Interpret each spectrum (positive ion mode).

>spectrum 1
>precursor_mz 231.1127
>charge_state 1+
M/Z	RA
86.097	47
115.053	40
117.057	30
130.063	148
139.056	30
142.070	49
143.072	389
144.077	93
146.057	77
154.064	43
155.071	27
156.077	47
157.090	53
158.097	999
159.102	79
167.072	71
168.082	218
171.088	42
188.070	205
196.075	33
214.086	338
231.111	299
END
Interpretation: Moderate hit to Tetrahydroharman-3-carboxylic acid, CC1NC(C(=O)O)Cc2c1[nH]c1ccccc21; C13H14N2O2 as [M+H]+. The formula is firmer than the structure. RT = 1.7 min.
Annotated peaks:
- 115.053 C9H7+ (C4H8N2O2 lost)
- 143.072 C10H9N+•
- 154.064 C11H8N+ (C2H7NO2 lost)
- 158.097 C11H12N+ (C2H3NO2 lost)
- 188.070 C11H10NO2+ (C2H5N lost)
- 196.075 C13H10NO+ (H2O + NH3 lost)
- 214.086 C13H12NO2+ (NH3 lost)
- 231.111 C13H15N2O2+ (precursor)

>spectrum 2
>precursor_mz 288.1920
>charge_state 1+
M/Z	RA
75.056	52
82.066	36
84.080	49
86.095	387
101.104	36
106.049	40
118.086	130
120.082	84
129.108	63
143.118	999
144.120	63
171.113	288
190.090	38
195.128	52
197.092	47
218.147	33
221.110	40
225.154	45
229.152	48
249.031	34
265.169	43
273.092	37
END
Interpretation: Likely formula C13H25N3O4 ([M+H]+, ion C13H26N3O4+). (p = 0.90). RT = 1.7 min.
Candidates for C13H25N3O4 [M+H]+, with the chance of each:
- Gly-Ile-Val, CCC(C)C(NC(=O)CN)C(=O)NC(C(=O)O)C(C)C: 0.20
- Gly-Leu-Val, CC(C)CC(NC(=O)CN)C(=O)NC(C(=O)O)C(C)C: 0.10
- CCOC(=O)C(C)NC(=O)C(CC(C)C)NC(=O)CN (in silico): 0.03
- not listed: 0.67
Annotated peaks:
- 75.056 C2H7N2O+
- 84.080 C5H10N+
- 86.095 C5H12N+
- 118.086 C5H12NO2+ (C8H14N2O2 lost)
- 143.118 C7H15N2O+ (C6H11NO3 lost)
- 171.113 C8H15N2O2+ (C5H11NO2 lost)

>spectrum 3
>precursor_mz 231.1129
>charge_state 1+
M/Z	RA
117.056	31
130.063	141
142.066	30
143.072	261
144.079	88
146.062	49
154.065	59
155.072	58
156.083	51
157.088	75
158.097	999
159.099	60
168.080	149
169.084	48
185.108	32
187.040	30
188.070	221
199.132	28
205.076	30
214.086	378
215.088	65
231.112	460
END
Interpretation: C13H14N2O2, [M+H]+: Tetrahydroharman-3-carboxylic acid or an isomer (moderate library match). CC1NC(C(=O)O)Cc2c1[nH]c1ccccc21. RT = 1.7 min.
Annotated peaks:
- 142.066 C10H8N+ (C3H7NO2 lost)
- 143.072 C10H9N+•
- 154.065 C11H8N+ (C2H7NO2 lost)
- 158.097 C11H12N+ (C2H3NO2 lost)
- 168.080 C12H10N+ (CH5NO2 lost)
- 185.108 C12H13N2+ (CH2O2 lost)
- 188.070 C11H10NO2+ (C2H5N lost)
- 214.086 C13H12NO2+ (NH3 lost)
- 231.112 C13H15N2O2+ (precursor)

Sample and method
Organism listed for the study: Homo sapiens
Acquired on: maXis
Strain: Lactobacillus vaginalis EX336960VC11
Medium: reinforced clostridial medium
Extract: SPE, 100% methanol elution
Method: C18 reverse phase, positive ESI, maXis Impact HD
Material: culture supernatant
Setting: anaerobic
Title: HMP cultures full set
